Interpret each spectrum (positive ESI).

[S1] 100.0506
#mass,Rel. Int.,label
73.0400,100,C2H5N2O+ loss of HCN
100.0506,53,C3H6N3O+ precursor
57.0453,15,C2H5N2+ loss of HNCO
83.0241,11,C3H3N2O+ loss of NH3
55.0548,10,
83.0493,7,
56.0136,4,C2H2NO+ loss of CH4N2
72.0560,4,
56.9653,4,
82.0653,4,
79.0181,4,
88.0044,3,
72.0447,3,
74.0433,2,
Assignment: Likely formula C3H5N3O ([M+H]+, ion C3H6N3O+). Eluted at 64 s.
Chance of each structure for C3H5N3O [M+H]+: cyanomethylurea, N#CCNC(N)=O (13%) | 5-amino-1H-imidazol-4-ol, Nc1[nH]cnc1O (7%) | N=C1OC(=N)C1N (in silico) (6%) | 4-amino-1,3-dihydroimidazol-2-one, Nc1c[nH]c(=O)[nH]1 (5%) | 2,5-dihydro-1H-1,3,5-triazin-6-one, O=C1NC=NCN1 (5%) | other (64%)

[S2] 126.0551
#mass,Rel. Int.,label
126.0551,100,C6H8NO2+ precursor
108.0444,66,C6H6NO+ loss of H2O
84.9599,51,
109.0285,14,C6H5O2+ loss of NH3
80.0497,10,C5H6N+ loss of CH2O2
81.0337,10,C5H5O+ loss of CH3NO
102.9703,6,
109.0478,5,
56.9653,3,
107.0604,2,
98.0601,2,
84.0446,1,
120.9809,1,
70.0655,1,
Assignment: Likely formula C6H7NO2 ([M+H]+, ion C6H8NO2+). Class: Phenols. Eluted at 61 s.
Chance of each structure for C6H7NO2 [M+H]+: 4-aminobenzene-1,3-diol, Nc1ccc(O)cc1O (11%) | 4-Aminocatechol, Nc1ccc(O)c(O)c1 (11%) | 3-aminobenzene-1,2-diol, Nc1cccc(O)c1O (7%) | 2-aminobenzene-1,3-diol, Nc1c(O)cccc1O (5%) | aminohydroquinone, Nc1cc(O)ccc1O (4%) | other (62%)

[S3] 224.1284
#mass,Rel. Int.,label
224.1284,100,C12H18NO3+ precursor
165.0548,41,C9H9O3+ loss of C3H9N
93.0700,41,C7H9+ loss of C5H9NO3
121.0649,31,C8H9O+ loss of C4H9NO2
155.9748,15,
58.0656,14,C3H8N+ loss of C9H10O3
91.0543,13,C7H7+ loss of C5H11NO3
200.9720,12,
179.1068,11,C11H15O2+ loss of CH3NO
79.0545,9,C6H7+ loss of C6H11NO3
60.0812,8,C3H10N+ loss of C9H8O3
182.9623,7,
165.0911,7,C10H13O2+ loss of C2H5NO
137.9644,7,
Assignment: Ion formula C12H18NO3+; adduct and structure open. Eluted at 54 s.

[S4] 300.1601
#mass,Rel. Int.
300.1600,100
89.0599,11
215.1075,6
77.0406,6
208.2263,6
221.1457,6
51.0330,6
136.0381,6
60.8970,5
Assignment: Unassigned. Eluted at 60 s.

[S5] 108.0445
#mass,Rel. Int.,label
108.0445,100,C6H6NO+ precursor
80.0498,71,C5H6N+ loss of CO
81.0338,32,C5H5O+ loss of HCN
53.0392,20,C4H5+ loss of C2HNO
96.0445,11,
82.0654,8,
67.0546,6,
55.0184,5,C3H3O+ loss of C3H3N
86.9929,4,
68.0136,4,C3H2NO+ loss of C3H4
87.0042,4,
105.0034,4,
100.0245,4,
79.0544,3,
Assignment: Ion formula C6H6NO+; adduct and structure open. Eluted at 57 s.
Chance of each structure: 3-amino-4-hydroxycyclohexa-2,5-dien-1-one, NC1=CC(=O)C=CC1O as [M+H-H2O]+ (18%) | Pyridine-3-carbaldehyde, O=Cc1cccnc1 as [M+H]+ (5%) | other (77%)

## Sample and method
Sample origin: Homo sapiens
Acquired on: Q Exactive
Run details: material: human milk
Keywords: Human milk, Breastmilk
